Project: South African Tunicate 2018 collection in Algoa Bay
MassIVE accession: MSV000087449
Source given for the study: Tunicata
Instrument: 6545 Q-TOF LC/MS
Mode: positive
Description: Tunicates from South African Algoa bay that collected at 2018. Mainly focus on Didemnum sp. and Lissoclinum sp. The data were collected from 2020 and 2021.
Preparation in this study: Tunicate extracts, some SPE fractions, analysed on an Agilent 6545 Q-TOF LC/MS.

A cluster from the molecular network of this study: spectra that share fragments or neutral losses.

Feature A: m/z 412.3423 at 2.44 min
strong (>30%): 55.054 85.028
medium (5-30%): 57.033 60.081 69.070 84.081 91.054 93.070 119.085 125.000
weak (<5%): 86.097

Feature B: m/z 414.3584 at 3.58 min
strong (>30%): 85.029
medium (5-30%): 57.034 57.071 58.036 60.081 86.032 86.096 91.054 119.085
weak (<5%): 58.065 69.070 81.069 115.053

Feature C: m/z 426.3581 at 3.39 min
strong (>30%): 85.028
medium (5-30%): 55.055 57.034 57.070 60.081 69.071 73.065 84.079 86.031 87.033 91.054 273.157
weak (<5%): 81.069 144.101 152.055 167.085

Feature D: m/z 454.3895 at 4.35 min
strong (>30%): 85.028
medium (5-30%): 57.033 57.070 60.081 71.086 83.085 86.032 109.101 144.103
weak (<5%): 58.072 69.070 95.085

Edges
C = B +C (12.000)
D = C +C2H4 (28.031)
C = A +CH2 (14.016)

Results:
C: Diagnostic: 85.028 acylcarnitine marker, 60.081 protonated trimethylamine. Level 3: C25H47NO4 | [M+H]+ | CAR 18:1 or isomer.
B: Ion formula C24H48NO4+; adduct and structure open. Class: Fatty Acyls. Confidence 0.99.
D: Ion formula C27H52NO4+; adduct and structure open. Class: Fatty Acyls.
A: Ion formula C24H46NO4+; adduct and structure open. Class: Fatty Acyls.
